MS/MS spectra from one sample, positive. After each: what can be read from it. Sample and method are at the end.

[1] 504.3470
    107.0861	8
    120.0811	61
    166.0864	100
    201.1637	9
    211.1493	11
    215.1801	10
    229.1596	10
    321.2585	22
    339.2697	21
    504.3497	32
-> The ion is C33H46NO3+. Likely class: Steroids and steroid derivatives. Confidence 1.00. Retention 5.1 min.
Annotated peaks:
  504.3497: precursor
  339.2697: C24H35O+
  321.2585: C24H33+
  229.1596: C16H21O+
  215.1801: C16H23+
  211.1493: C16H19+
  201.1637: C15H21+
  166.0864: C9H12NO2+
  120.0811: C8H10N+
  107.0861: C8H11+

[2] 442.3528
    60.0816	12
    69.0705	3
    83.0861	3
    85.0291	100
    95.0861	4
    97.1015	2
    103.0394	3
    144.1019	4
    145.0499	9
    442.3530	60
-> [M+H]+ of CAR 18:1;O, C25H47NO5 (rule-based lipid annotation). The places of the oxygens and of any double bond are not determined. Retention 5.1 min.
Annotated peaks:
  442.3530: precursor
  145.0499: C6H9O4+
  144.1019: C7H14NO2+
  85.0291: C4H5O2+
  60.0816: C3H10N+

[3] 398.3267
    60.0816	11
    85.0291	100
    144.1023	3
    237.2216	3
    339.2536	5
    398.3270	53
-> Level 3: CAR 16:1 | C23H43NO4 | [M+H]+. The chain is known only by its carbons and double bonds. Retention 5.1 min.
Annotated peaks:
  398.3270: precursor
  339.2536: C20H35O4+ (loss of C3H9N)
  85.0291: C4H5O2+
  60.0816: C3H10N+

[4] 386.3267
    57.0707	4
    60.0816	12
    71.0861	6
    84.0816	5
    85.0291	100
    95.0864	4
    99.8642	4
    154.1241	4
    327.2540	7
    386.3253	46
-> CAR 15:0, C22H43NO4, [M+H]+; acylcarnitine by its class-specific fragments. Retention 5.1 min.
Annotated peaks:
  386.3253: precursor
  327.2540: C19H35O4+ (loss of C3H9N)
  85.0291: C4H5O2+
  84.0816: C5H10N+
  71.0861: C5H11+
  60.0816: C3H10N+

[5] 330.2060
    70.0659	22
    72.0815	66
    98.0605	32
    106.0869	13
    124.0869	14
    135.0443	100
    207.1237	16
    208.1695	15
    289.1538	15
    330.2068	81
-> Ion C20H28NO3+, likely [M+H]+ of C20H27NO3; structure open. Likely class: Benzodioxoles. Confidence 0.94. Retention 5.2 min.
Candidates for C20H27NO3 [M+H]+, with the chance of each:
  Piperamide-C9:1, O=C(CCCCCCC=Cc1ccc2c(c1)OCO2)N1CCCC1: 0.55
  none of these: 0.45
Annotated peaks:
  330.2068: precursor
  208.1695: C13H22NO+
  135.0443: C8H7O2+
  106.0869: C4H12NO2+
  98.0605: C5H8NO+
  72.0815: C4H10N+
  70.0659: C4H8N+

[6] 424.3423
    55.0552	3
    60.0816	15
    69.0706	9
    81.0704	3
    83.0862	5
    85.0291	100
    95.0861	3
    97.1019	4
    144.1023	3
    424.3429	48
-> The ion is C25H46NO4+. Confidence 1.00. Retention 5.3 min.
Annotated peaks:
  424.3429: precursor
  97.1019: C7H13+
  85.0291: C4H5O2+
  83.0862: C6H11+
  69.0706: C5H9+
  60.0816: C3H10N+

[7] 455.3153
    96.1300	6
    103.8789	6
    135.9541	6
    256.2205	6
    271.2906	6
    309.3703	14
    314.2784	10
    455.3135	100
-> Unassigned. Retention 5.3 min.

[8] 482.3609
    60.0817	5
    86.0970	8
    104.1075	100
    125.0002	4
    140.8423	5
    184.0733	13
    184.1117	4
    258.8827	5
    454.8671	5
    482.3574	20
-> LPC O-16:0, C24H52NO6P, [M+H]+ (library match). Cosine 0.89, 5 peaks. Retention 5.3 min.
Annotated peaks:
  482.3574: precursor
  184.0733: C5H15NO4P+
  125.0002: C2H6O4P+
  104.1075: C5H14NO+
  86.0970: C5H12N+
  60.0817: C3H10N+

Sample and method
Organism or sample type: Homo sapiens
Acquired on: Q Exactive
Clinical group: rheumatoid arthritis
Method: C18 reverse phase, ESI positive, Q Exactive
Treatment: anti-inflammatory diet
Extract: methanol-water (1:1)
Time: visit T2
Material: feces
Data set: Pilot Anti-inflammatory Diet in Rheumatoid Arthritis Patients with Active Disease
